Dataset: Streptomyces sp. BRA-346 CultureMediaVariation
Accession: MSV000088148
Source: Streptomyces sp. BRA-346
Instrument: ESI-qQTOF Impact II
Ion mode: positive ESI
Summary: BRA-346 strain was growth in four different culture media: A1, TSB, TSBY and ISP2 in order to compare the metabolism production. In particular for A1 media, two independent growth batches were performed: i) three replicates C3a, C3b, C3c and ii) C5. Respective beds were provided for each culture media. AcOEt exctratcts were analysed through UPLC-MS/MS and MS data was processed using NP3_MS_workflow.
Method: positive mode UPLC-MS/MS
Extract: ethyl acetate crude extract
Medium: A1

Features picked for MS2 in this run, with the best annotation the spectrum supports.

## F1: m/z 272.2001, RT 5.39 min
**50-100%** 135.1165 [C10H15+], 121.1006 [C9H13+]
**20-50%** 254.0797, 94.0646 [C6H8N+], 123.0802 [C8H11O+]
**5-20%** 119.0858 [C9H11+], 95.0857 [C7H11+], 179.1413, 105.0714, 154.0845
**0-5%** 163.1072, 108.0574
What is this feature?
The ion is C18H26NO+.

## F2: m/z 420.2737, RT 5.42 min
**50-100%** 367.2269 [C24H31O3+ (2 H2O + NH3 lost)], 402.2637 [C24H36NO4+ (H2O lost)], 385.2376 [C24H33O4+ (H2O + NH3 lost)], 145.1008 [C11H13+]
**5-20%** 349.2169 [C24H29O2+ (H9NO3 lost)], 386.2376, 403.2683, 368.2295, 135.0802 [C9H11O+], 109.1009 [C8H13+], 171.0798 [C12H11O+], 121.0633, 105.0690 [C8H9+], 146.1062
Best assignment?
The ion is C24H38NO5+.

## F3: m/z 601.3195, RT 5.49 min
**50-100%** 215.1024 [C9H15N2O4+]
**20-50%** 415.2182 [C18H31N4O7+], 387.2234, 100.0394 [C4H6NO2+]
**5-20%** 201.1231 [C9H17N2O3+], 102.0912 [C5H12NO+], 84.0811 [C5H10N+], 216.1066, 601.3216 [C26H45N6O10+ (precursor)]
**0-5%** 97.0766 [C5H9N2+], 112.0391 [C5H6NO2+], 84.0430, 168.1019, 184.1002
Best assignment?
Ion C26H45N6O10+, likely [M+H]+ of C26H44N6O10; structure open.

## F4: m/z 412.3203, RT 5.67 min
**50-100%** 412.3202 [C27H42NO2+ (precursor)]
**5-20%** 98.0967 [C6H12N+]
**0-5%** 206.1901 [C14H24N+], 126.1264
What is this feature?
The ion is C27H42NO2+.

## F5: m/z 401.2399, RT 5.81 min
**50-100%** 201.1234 [C9H17N2O3+]
**20-50%** 102.0912 [C5H12NO+]
**5-20%** 84.0811 [C5H10N+], 85.0892, 100.0402 [C4H6NO2+]
**0-5%** 202.1270, 140.0703 [C7H10NO2+], 283.1303 [C13H19N2O5+], 154.0866
Annotation?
The ion is C18H33N4O6+.

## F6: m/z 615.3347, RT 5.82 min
**50-100%** 215.1027, 415.2186 [C18H31N4O7+]
**20-50%** 401.2392, 100.0393 [C4H6NO2+]
**5-20%** 201.1233 [C9H17N2O3+], 615.3351 [C27H47N6O10+ (precursor)], 416.2212, 112.0392 [C5H6NO2+], 216.1060, 102.0910 [C5H12NO+], 402.2426
**0-5%** 283.1287, 165.1018, 84.0447
What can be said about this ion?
Ion C27H47N6O10+, likely [M+H]+ of C27H46N6O10; structure open.

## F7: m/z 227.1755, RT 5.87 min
**50-100%** 86.0965 [C5H12N+]
**20-50%** 154.1591 [C10H20N+ (C2H3NO2 lost)], 114.0911 [C6H12NO+]
**5-20%** 227.1745 [C12H23N2O2+ (precursor)], 182.1535 [C11H20NO+ (CH3NO lost)], 199.1803 [C11H23N2O+ (CO lost)]
**0-5%** 87.1000, 155.1623, 98.0969, 69.0707, 85.0392
Identity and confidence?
The ion is C12H23N2O2+. Class: Carboxylic acids and derivatives.

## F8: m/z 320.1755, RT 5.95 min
**50-100%** 261.1399 [C18H17N2+ (C2H5NO lost)]
**20-50%** 91.0546 [C7H7+]
**5-20%** 183.0915 [C12H11N2+], 320.1768 [C20H22N3O+ (precursor)], 262.1411, 156.0836, 129.0707 [C10H9+]
**0-5%** 305.1660, 217.0806
Best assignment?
Ion C20H22N3O+, likely [M+H]+ of C20H21N3O; structure open.
Candidates for C20H21N3O [M+H]+, with the chance of each: 0.17 CC(=O)NC(Cc1ccccc1)c1ncc(Cc2ccccc2)[nH]1 (in silico) | 0.83 something else

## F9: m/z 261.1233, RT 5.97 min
**50-100%** 201.0658 [C11H9N2O2+ (C3H8O lost)]
**20-50%** 163.0497 [C8H7N2O2+ (C6H10O lost)]
**5-20%** 145.0392 [C8H5N2O+], 202.0687
**0-5%** 117.0450, 146.0248, 90.0348
Which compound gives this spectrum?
Ion C14H17N2O3+, likely [M+H]+ of C14H16N2O3; structure open.

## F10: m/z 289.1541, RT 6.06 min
**50-100%** 271.1441 [C16H19N2O2+ (H2O lost)]
**5-20%** 173.0696, 160.0639 [C9H8N2O+•], 272.1478, 289.1560 [C16H21N2O3+ (precursor)], 243.1490 [C15H19N2O+ (CH2O2 lost)]
**0-5%** 120.0452 [C7H6NO+], 161.0660, 187.0836, 132.0696
Best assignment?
Ion C16H21N2O3+, likely [M+H]+ of C16H20N2O3; structure open. Class: Diazanaphthalenes.
Candidates for C16H20N2O3 [M+H]+, with the chance of each: 0.14 O=C(O)CCCCCCCc1nc(=O)c2ccccc2[nH]1 (in silico) | 0.86 something else

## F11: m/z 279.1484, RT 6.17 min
**50-100%** 261.1378 [C18H17N2+ (H2O lost)]
**20-50%** 91.0540 [C7H7+]
**5-20%** 279.1483 [C18H19N2O+ (precursor)], 262.1386, 129.0701 [C10H9+], 183.0929, 130.0642 [C9H8N+]
**0-5%** 184.0973, 156.0773, 168.0710, 182.0826, 92.0560
Annotation?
Ion C18H19N2O+, likely [M+H]+ of C18H18N2O; structure open.
Candidates for C18H18N2O [M+H]+, with the chance of each: 0.10 OC(Cc1ccccc1)c1ncc(Cc2ccccc2)[nH]1 (in silico) | 0.07 phenyl-[5-(2-phenylethyl)-1H-imidazol-2-yl]methanol, OC(c1ccccc1)c1ncc(CCc2ccccc2)[nH]1 | 0.03 1-(5-benzyl-2-phenyl-1H-imidazol-4-yl)ethanol, CC(O)c1nc(-c2ccccc2)[nH]c1Cc1ccccc1 | 0.80 something else

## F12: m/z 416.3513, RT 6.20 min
**50-100%** 416.3513 [C27H46NO2+ (precursor)]
**5-20%** 98.0965 [C6H12N+]
**0-5%** 126.1251, 144.1423
What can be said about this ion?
The ion is C27H46NO2+.
Candidates for C27H45NO2 [M+H]+, with the chance of each: 0.45 Teinemine, CC1CCC(C(C)C2C(O)CC3C4CC=C5CC(O)CCC5(C)C4CCC32C)NC1 | 0.05 CC1CCC(C(C)C2C(O)CC3C4CCC5=CC(O)CCC5(C)C4CCC32C)NC1 | 0.50 something else

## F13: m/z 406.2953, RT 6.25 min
**50-100%** 353.2481 [C24H33O2+ (2 H2O + NH3 lost)]
**20-50%** 406.2938 [C24H40NO4+ (precursor)], 371.2591 [C24H35O3+ (H2O + NH3 lost)], 325.2499
**5-20%** 145.1011 [C11H13+], 389.2695 [C24H37O4+ (NH3 lost)], 307.2439 [C23H31+ (CH9NO4 lost)], 105.0710, 119.0863 [C9H11+], 93.0695 [C7H9+], 159.1157, 199.1485 [C15H19+], 354.2506, 197.1332 [C15H17+]
Annotation?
The ion is C24H40NO4+. Class: Steroids and steroid derivatives.

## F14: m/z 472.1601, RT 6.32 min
**50-100%** 279.1016 [C18H15O3+]
**20-50%** 261.0900 [C18H13O2+]
**5-20%** 280.1045, 215.0840
**0-5%** 243.0827, 183.0426, 281.1048, 262.0914
Which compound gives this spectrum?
[M+NH4]+, C24H22O9, O=C(O)C1OC(Oc2c(-c3ccccc3)cc(O)c(-c3ccccc3)c2O)C(O)C(O)C1O, Echoside C [level 2] Stereochemistry is not determined.

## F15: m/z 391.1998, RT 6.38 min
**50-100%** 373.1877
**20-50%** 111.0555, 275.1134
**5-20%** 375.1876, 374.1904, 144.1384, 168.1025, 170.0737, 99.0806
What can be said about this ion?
No annotation.

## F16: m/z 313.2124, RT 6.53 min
**50-100%** 100.0756 [C5H10NO+]
**20-50%** 139.1106, 140.0697 [C7H10NO2+]
**5-20%** 156.1394, 130.0872 [C6H12NO2+], 111.1172 [C8H15+], 158.0820 [C7H12NO3+], 72.0803 [C4H10N+], 60.0443 [C2H6NO+], 225.1589 [C12H21N2O2+ (C4H8O2 lost)]
**0-5%** 112.0761 [C6H10NO+], 87.0551 [C3H7N2O+]
Best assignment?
The ion is C16H29N2O4+.

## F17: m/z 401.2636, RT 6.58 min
**50-100%** 152.1064 [C9H14NO+]
**20-50%** 84.0809 [C5H10N+], 122.0949, 109.1013 [C8H13+]
**5-20%** 134.0962 [C9H12N+], 383.2522 [C20H35N2O5+ (H2O lost)], 170.1177 [C9H16NO2+], 401.2645 [C20H37N2O6+ (precursor)], 114.0546 [C5H8NO2+], 196.1354
**0-5%** 60.0444 [C2H6NO+], 84.0440 [C4H6NO+], 97.0270, 183.0765
Which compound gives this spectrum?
Ion C20H37N2O6+, likely [M+H]+ of C20H36N2O6; structure open.
Candidates for C20H36N2O6 [M+H]+, with the chance of each: 0.19 C=C(C)CC(NC(=O)C(CO)NC(=O)CCCCC(C)C)C(O)C1(CO)CO1 (in silico) | 0.81 something else

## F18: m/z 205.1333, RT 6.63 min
**50-100%** 188.1068 [C12H14NO+ (NH3 lost)]
**20-50%** 146.0594 [C9H8NO+ (C3H9N lost)]
**5-20%** 132.0446 [C8H6NO+ (C4H11N lost)], 189.1085
**0-5%** 95.0491 [C6H7O+], 105.0438, 120.0445, 147.0629
What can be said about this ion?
The ion is C12H17N2O+.
Candidates for C12H16N2O [M+H]+, with the chance of each: 0.43 2-(2-methylpropyl)-2,3-dihydro-1H-quinazolin-4-one, CC(C)CC1NC(=O)c2ccccc2N1 | 0.57 something else

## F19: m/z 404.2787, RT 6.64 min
**50-100%** 351.2313 [C24H31O2+ (2 H2O + NH3 lost)], 369.2419 [C24H33O3+ (H2O + NH3 lost)]
**20-50%** 323.2364 [C23H31O+ (CH7NO3 lost)], 404.2776 [C24H38NO4+ (precursor)], 387.2528 [C24H35O4+ (NH3 lost)]
**5-20%** 305.2256 [C23H29+ (CH9NO4 lost)], 370.2437, 352.2353, 145.1010 [C11H13+], 197.1320 [C15H17+], 195.1169 [C15H15+], 333.2223 [C24H29O+ (H9NO3 lost)], 185.1326 [C14H17+], 93.0695 [C7H9+]
Identity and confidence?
The ion is C24H38NO4+.

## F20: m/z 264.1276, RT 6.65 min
**50-100%** 196.0648 [C7H10N5S+ (C5H8 lost)]
**20-50%** 264.1276 [C12H18N5S+ (precursor)]
**5-20%** 148.0615 [C6H6N5+], 164.0139
**0-5%** 197.0664, 179.0385, 69.0695, 123.0667
Which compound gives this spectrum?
Ion C12H18N5S+, likely [M+H]+ of C12H17N5S; structure open. Class: Imidazopyrimidines.
Candidates for C12H17N5S [M+H]+, with the chance of each: 0.48 CSc1nc(NCC=C(C)C)c2ncn(C)c2n1 | 0.05 CSc1nc(NCC=C(C)C)c2c(ncn2C)n1 | 0.03 CSc1nc(NCC=C(C)C)c2n[nH]c(C)c2n1 | 0.03 CSc1nc(NCC=C(C)C)c2[nH]c(C)nc2n1 (in silico) | 0.41 something else

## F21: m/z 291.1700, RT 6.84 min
**50-100%** 256.1324 [C16H18NO2+ (H2O + NH3 lost)]
**20-50%** 274.1426 [C16H20NO3+ (NH3 lost)], 158.0603 [C10H8NO+], 146.0597 [C9H8NO+]
**5-20%** 228.1382 [C15H18NO+ (CH5NO2 lost)], 130.0662, 159.0662, 132.0446 [C8H6NO+], 257.1344, 120.0443 [C7H6NO+], 122.0604 [C7H8NO+]
**0-5%** 164.0323, 91.0546 [C7H7+], 275.1202
Identity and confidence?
The ion is C16H23N2O3+.

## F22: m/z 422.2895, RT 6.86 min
**50-100%** 368.2581 [C24H34NO2+ (3 H2O lost)], 351.2320 [C24H31O2+ (H9NO3 lost)], 386.2692 [C24H36NO3+ (2 H2O lost)]
**20-50%** 369.2485, 333.2224 [C24H29O+ (H11NO4 lost)], 422.2914 [C24H40NO5+ (precursor)], 100.0758 [C5H10NO+]
**5-20%** 387.2668, 352.2343, 105.0696 [C8H9+], 159.1171 [C12H15+], 370.2479, 107.0852 [C8H11+], 323.2368 [C23H31O+ (CH9NO4 lost)]
Identity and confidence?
Ion C24H40NO5+, likely [M+H]+ of C24H39NO5; structure open. Class: Steroids and steroid derivatives.

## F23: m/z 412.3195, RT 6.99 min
**50-100%** 412.3198 [C27H42NO2+ (precursor)]
**5-20%** 98.0963 [C6H12N+]
**0-5%** 214.0802, 206.1904 [C14H24N+], 99.0997
Best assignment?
The ion is C27H42NO2+.

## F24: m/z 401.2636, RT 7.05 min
**50-100%** 383.2538 [C20H35N2O5+ (H2O lost)]
**20-50%** 109.1005 [C8H13+], 111.0551 [C5H7N2O+]
**5-20%** 257.1496 [C12H21N2O4+], 384.2543, 196.1319, 152.1069 [C9H14NO+], 84.0810 [C5H10N+], 97.0396 [C4H5N2O+], 81.0709
**0-5%** 95.0861 [C7H11+], 401.2619 [C20H37N2O6+ (precursor)], 96.0453, 364.2624
Annotation?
The ion is C20H37N2O6+.

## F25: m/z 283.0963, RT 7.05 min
**50-100%** 107.0489 [C7H7O+]
**20-50%** 121.0280 [C7H5O2+], 209.0957 [C15H13O+ (C2H2O3 lost)], 265.0857 [C17H13O3+ (H2O lost)]
**5-20%** 115.0543 [C9H7+], 219.0820, 237.0908 [C16H13O2+ (CH2O2 lost)], 108.0539, 247.0740 [C17H11O2+ (2 H2O lost)], 103.0526, 131.0491 [C9H7O+], 191.0825
**0-5%** 143.0480, 210.1034
Which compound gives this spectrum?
The ion is C17H15O4+.

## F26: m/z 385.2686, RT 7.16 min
**50-100%** 144.1377 [C8H18NO+], 242.1378 [C12H20NO4+]
**20-50%** 109.1008 [C8H13+]
**5-20%** 214.1425 [C11H20NO3+], 145.1416
**0-5%** 243.1414, 367.2603, 196.1327, 224.1267, 231.1696
What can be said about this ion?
Ion C20H37N2O5+, likely [M+H]+ of C20H36N2O5; structure open.

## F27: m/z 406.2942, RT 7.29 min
**50-100%** 335.2365 [C24H31O+ (H9NO3 lost)], 353.2463 [C24H33O2+ (2 H2O + NH3 lost)]
**20-50%** 370.2735 [C24H36NO2+ (2 H2O lost)], 352.2634 [C24H34NO+ (3 H2O lost)], 406.2933 [C24H40NO4+ (precursor)], 388.2856 [C24H38NO3+ (H2O lost)]
**5-20%** 183.1179 [C14H15+], 336.2385, 371.2580 [C24H35O3+ (H2O + NH3 lost)], 157.1019 [C12H13+], 95.0856 [C7H11+], 243.1374, 354.2509, 145.1013
Identity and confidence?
Level 3: related to the [M+H]+ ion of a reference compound, CC(CCC(=O)OCCN)C1CCC2C3C(O)CC4CC(O)CCC4(C)C3CC(=O)C12C, with -C2H4O (-44.0262 Da). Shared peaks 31, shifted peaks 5. So [M+H]+ of C24H39NO4. The formula is firmer than the structure.

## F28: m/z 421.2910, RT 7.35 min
**50-100%** 385.2692 [C20H37N2O5+ (2 H2O lost)]
**20-50%** 208.1548 [C9H22NO4+]
**5-20%** 109.1011 [C8H13+], 154.1231 [C9H16NO+], 386.2733, 86.0966 [C5H12N+], 172.1306, 136.1115 [C9H14N+]
**0-5%** 259.1664 [C12H23N2O4+], 81.0689, 403.2855, 97.0654, 155.1197, 190.1432
What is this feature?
Ion C20H41N2O7+, likely [M+H]+ of C20H40N2O7; structure open. Class: Carboxylic acids and derivatives.

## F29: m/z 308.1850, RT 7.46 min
**50-100%** 109.1011 [C8H13+]
**20-50%** 231.1382 [C15H19O2+ (C2H7NO2 lost)], 213.1271 [C15H17O+ (C2H9NO3 lost)]
**5-20%** 107.0490 [C7H7O+], 273.1492 [C17H21O3+ (H2O + NH3 lost)], 121.0282 [C7H5O2+], 81.0704 [C6H9+], 185.1326 [C14H17+], 255.1375 [C17H19O2+ (2 H2O + NH3 lost)], 119.0853 [C9H11+], 91.0542 [C7H7+], 152.0703 [C8H10NO2+], 105.0700 [C8H9+], 95.0496 [C6H7O+]
What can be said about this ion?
The ion is C17H26NO4+.

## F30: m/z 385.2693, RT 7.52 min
**50-100%** 144.1383 [C8H18NO+], 109.1011 [C8H13+], 242.1378 [C12H20NO4+]
**20-50%** 214.1432 [C11H20NO3+]
**5-20%** 196.1328 [C11H18NO2+], 369.2722, 79.0215, 95.0852 [C7H11+], 155.1070 [C9H15O2+], 145.1416, 243.1407, 158.1540 [C9H20NO+]
**0-5%** 81.0696 [C6H9+], 96.0448
What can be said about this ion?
Ion C20H37N2O5+, likely [M+H]+ of C20H36N2O5; structure open. Class: Carboxylic acids and derivatives.

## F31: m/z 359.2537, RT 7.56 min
**50-100%** 146.1172 [C7H16NO2+], 102.0910 [C5H12NO+], 197.1283 [C10H17N2O2+]
**20-50%** 323.2327 [C18H31N2O3+ (2 H2O lost)], 109.1010 [C8H13+]
**5-20%** 214.1440 [C11H20NO3+], 60.0447 [C2H6NO+], 84.0804 [C5H10N+], 128.1085, 186.1482 [C10H20NO2+], 147.1196, 83.0853 [C6H11+]
**0-5%** 198.1124 [C10H16NO3+], 341.2430 [C18H33N2O4+ (H2O lost)]
What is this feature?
Ion C18H35N2O5+, likely [M+H]+ of C18H34N2O5; structure open.

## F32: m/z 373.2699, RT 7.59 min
**50-100%** 337.2484 [C19H33N2O3+ (2 H2O lost)]
**20-50%** 355.2579 [C19H35N2O4+ (H2O lost)], 109.1010 [C8H13+], 104.0709 [C4H10NO2+], 196.1328 [C11H18NO2+], 160.1324 [C8H18NO2+]
**5-20%** 214.1439 [C11H20NO3+], 211.1444 [C11H19N2O2+], 60.0444 [C2H6NO+], 81.0699 [C6H9+], 338.2500, 86.0604 [C4H8NO+], 229.1543 [C11H21N2O3+], 125.0960 [C8H13O+]
What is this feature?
Ion C19H37N2O5+, likely [M+H]+ of C19H36N2O5; structure open.

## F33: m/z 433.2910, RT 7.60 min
**50-100%** 415.2784 [C21H39N2O6+ (H2O lost)], 397.2715 [C21H37N2O5+ (2 H2O lost)], 210.1473, 228.1581 [C12H22NO3+], 123.1165 [C9H15+]
**20-50%** 150.0756 [C5H12NO4+], 206.1388 [C9H20NO4+], 81.0700 [C6H9+], 60.0451 [C2H6NO+], 227.1750 [C12H23N2O2+]
**5-20%** 87.0547 [C3H7N2O+], 433.2869 [C21H41N2O7+ (precursor)], 416.2797, 194.1182 [C11H16NO2+]
Which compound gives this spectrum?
The ion is C21H41N2O7+.
